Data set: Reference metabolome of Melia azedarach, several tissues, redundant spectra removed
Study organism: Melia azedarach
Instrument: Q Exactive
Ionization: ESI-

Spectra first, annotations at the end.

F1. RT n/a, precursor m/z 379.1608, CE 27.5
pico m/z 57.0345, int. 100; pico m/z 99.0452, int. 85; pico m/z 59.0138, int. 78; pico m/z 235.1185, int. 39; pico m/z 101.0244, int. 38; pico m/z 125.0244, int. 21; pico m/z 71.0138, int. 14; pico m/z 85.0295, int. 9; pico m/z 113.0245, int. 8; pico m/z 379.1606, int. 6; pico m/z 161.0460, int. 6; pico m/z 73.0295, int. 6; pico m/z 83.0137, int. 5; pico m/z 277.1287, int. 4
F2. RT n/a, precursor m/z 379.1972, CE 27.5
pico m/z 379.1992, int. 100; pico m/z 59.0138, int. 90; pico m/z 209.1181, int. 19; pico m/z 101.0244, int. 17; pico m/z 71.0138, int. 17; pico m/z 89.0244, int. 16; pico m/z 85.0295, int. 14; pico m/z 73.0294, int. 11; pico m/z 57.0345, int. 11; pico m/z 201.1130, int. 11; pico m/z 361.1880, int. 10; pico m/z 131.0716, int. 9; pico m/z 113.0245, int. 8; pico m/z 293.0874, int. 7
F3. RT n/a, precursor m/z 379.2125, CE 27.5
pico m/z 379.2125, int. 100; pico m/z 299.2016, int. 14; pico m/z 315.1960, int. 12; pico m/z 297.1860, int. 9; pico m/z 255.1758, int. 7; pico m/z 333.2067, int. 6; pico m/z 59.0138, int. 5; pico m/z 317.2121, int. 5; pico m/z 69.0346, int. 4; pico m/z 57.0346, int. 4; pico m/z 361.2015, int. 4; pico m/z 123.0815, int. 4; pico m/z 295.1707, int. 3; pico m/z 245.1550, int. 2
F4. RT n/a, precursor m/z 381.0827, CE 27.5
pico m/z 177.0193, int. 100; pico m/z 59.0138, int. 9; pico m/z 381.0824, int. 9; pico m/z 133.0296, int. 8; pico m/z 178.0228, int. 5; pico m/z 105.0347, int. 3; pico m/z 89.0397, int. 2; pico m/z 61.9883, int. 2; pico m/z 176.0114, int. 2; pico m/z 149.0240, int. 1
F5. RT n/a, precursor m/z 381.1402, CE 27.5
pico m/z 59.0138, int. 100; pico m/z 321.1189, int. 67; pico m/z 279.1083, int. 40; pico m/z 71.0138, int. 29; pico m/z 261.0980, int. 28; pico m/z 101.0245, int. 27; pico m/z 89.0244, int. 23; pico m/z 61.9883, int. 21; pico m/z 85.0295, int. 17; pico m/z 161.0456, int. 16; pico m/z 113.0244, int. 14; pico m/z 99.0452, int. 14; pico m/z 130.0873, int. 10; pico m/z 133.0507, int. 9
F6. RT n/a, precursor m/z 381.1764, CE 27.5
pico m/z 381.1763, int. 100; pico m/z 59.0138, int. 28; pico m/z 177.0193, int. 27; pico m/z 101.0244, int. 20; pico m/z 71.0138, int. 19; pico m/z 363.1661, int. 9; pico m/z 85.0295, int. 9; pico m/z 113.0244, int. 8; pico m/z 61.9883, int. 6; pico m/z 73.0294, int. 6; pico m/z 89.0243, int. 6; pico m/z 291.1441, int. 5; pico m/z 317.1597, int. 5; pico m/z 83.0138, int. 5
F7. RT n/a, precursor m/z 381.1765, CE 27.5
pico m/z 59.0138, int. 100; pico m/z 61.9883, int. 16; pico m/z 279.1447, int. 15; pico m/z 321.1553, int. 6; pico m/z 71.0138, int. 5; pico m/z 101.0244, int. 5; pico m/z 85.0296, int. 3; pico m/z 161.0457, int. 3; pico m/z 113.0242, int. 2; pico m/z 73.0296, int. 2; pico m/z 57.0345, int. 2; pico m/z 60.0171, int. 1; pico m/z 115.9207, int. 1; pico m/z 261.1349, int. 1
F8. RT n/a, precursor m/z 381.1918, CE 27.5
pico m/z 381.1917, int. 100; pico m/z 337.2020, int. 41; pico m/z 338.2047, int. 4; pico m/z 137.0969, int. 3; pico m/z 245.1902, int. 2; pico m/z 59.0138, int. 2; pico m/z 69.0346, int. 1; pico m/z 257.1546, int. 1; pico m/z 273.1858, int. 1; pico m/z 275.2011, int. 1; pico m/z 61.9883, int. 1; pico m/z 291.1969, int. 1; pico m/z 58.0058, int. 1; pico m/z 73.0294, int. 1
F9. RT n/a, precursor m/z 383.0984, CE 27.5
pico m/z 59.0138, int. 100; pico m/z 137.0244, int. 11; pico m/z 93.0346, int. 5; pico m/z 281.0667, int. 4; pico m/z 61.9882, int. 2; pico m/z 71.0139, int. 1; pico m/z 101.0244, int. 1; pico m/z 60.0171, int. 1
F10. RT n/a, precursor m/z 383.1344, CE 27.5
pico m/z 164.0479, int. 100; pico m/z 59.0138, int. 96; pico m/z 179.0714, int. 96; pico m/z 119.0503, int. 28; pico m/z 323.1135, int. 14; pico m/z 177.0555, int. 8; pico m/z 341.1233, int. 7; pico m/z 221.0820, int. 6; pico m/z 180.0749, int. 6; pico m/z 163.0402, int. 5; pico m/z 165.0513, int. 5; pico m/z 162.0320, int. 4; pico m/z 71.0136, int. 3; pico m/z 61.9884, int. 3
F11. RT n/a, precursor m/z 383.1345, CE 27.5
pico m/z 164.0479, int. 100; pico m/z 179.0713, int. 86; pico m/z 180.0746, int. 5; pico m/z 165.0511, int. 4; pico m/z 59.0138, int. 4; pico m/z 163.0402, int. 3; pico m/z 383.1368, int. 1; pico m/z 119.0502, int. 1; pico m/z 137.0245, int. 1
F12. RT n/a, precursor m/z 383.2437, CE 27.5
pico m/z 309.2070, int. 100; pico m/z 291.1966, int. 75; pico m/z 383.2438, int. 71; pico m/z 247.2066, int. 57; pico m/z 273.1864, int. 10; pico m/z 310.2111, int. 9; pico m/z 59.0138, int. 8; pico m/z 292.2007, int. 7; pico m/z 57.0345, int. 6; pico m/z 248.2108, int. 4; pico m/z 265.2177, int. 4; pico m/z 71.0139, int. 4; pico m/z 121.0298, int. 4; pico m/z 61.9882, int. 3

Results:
F1 (379.1608): Ion C16H27O10-, likely [M-H]- of C16H28O10; structure open.
Assigned peaks: 57.0345: C3H5O- | 59.0138: C2H3O2- | 71.0138: C3H3O2- | 73.0295: C3H5O2- | 83.0137: C4H3O2- | 85.0295: C4H5O2- | 99.0452: C5H7O2- | 101.0244: C4H5O3- | 113.0245: C5H5O3- | 125.0244: C6H5O3- | 161.0460: C6H9O5- | 235.1185: C10H19O6- | 379.1606: C16H27O10- precursor
Chance of each structure for C16H28O10 [M-H]-: CCC(C)OC1OC(COC(=O)CC(C)(O)CC(=O)O)C(O)C(O)C1O (in silico) (0.12) | CC(C)COC1OC(COC(=O)CC(C)(O)CC(=O)O)C(O)C(O)C1O (in silico) (0.05) | none of these (0.83)
F2 (379.1972): Composition C17H31O9-; not identified further.
Assigned peaks: 57.0345: C3H5O- | 59.0138: C2H3O2- | 71.0138: C3H3O2- | 73.0294: C3H5O2- | 85.0295: C4H5O2- | 89.0244: C3H5O3- | 101.0244: C4H5O3- | 113.0245: C5H5O3- | 131.0716: C6H11O3- | 201.1130: C10H17O4- | 361.1880: C17H29O8- loss of H2O | 379.1992: C17H31O9- precursor
F3 (379.2125): Composition C21H31O6-; not identified further.
Assigned peaks: 57.0346: C3H5O- | 59.0138: C2H3O2- | 69.0346: C4H5O- | 123.0815: C8H11O- | 245.1550: C16H21O2- | 255.1758: C18H23O- | 295.1707: C20H23O2- loss of CH8O4 | 297.1860: C20H25O2- loss of CH6O4 | 299.2016: C20H27O2- loss of CH4O4 | 317.2121: C20H29O3- loss of CH2O3 | 379.2125: C21H31O6- precursor
F4 (381.0827): Ion C17H17O10-, likely [M-H]- of C17H18O10; structure open. Class: Coumarins and derivatives.
Assigned peaks: 59.0138: C2H3O2- | 133.0296: C8H5O2- | 177.0193: C9H5O4- | 381.0824: C17H17O10- precursor
Chance of each structure for C17H18O10 [M-H]-: CC(=O)OCC1OC(Oc2cc3oc(=O)ccc3cc2O)C(O)C(O)C1O (in silico) (0.09) | CC(=O)OCC1OC(Oc2c(O)ccc3ccc(=O)oc23)C(O)C(O)C1O (0.04) | none of these (0.87)
F5 (381.1402): Composition C15H25O11-; not identified further.
Assigned peaks: 59.0138: C2H3O2- | 71.0138: C3H3O2- | 85.0295: C4H5O2- | 89.0244: C3H5O3- | 99.0452: C5H7O2- | 101.0245: C4H5O3- | 113.0244: C5H5O3- | 133.0507: C5H9O4- | 161.0456: C6H9O5- | 261.0980: C11H17O7- | 321.1189: C13H21O9- loss of C2H4O2
F6 (381.1764): Composition C16H29O10-; not identified further.
Assigned peaks: 59.0138: C2H3O2- | 71.0138: C3H3O2- | 73.0294: C3H5O2- | 83.0138: C4H3O2- | 85.0295: C4H5O2- | 89.0243: C3H5O3- | 101.0244: C4H5O3- | 113.0244: C5H5O3- | 177.0193: C9H5O4- | 363.1661: C16H27O9- loss of H2O | 381.1763: C16H29O10- precursor
F7 (381.1765): Composition C16H29O10-; not identified further.
Assigned peaks: 59.0138: C2H3O2- | 71.0138: C3H3O2- | 101.0244: C4H5O3- | 321.1553: C14H25O8- loss of C2H4O2
F8 (381.1918): Ion C20H29O7-, likely [M-H]- of C20H30O7; structure open.
Assigned peaks: 137.0969: C9H13O- | 337.2020: C19H29O5- loss of CO2 | 381.1917: C20H29O7- precursor
F9 (383.0984): Ion C17H19O10-, likely [M-H]- of C17H20O10; structure open.
Assigned peaks: 59.0138: C2H3O2- | 93.0346: C6H5O- | 137.0244: C7H5O3-
F10 (383.1344): Composition C18H23O9-; not identified further.
Assigned peaks: 59.0138: C2H3O2- | 119.0503: C8H7O- | 163.0402: C9H7O3- | 164.0479: C9H8O3-• | 177.0555: C10H9O3- | 179.0714: C10H11O3- | 221.0820: C12H13O4- | 323.1135: C16H19O7- loss of C2H4O2
F11 (383.1345): Ion C18H23O9-, likely [M-H]- of C18H24O9; structure open.
Assigned peaks: 164.0479: C9H8O3-• | 179.0713: C10H11O3- | 383.1368: C18H23O9- precursor
F12 (383.2437): Composition C21H35O6-; not identified further. Class: Fatty Acyls.
Assigned peaks: 57.0345: C3H5O- | 59.0138: C2H3O2- | 247.2066: C17H27O- | 273.1864: C18H25O2- | 291.1966: C18H27O3- loss of C3H8O3 | 309.2070: C18H29O4- loss of C3H6O2 | 383.2438: C21H35O6- precursor
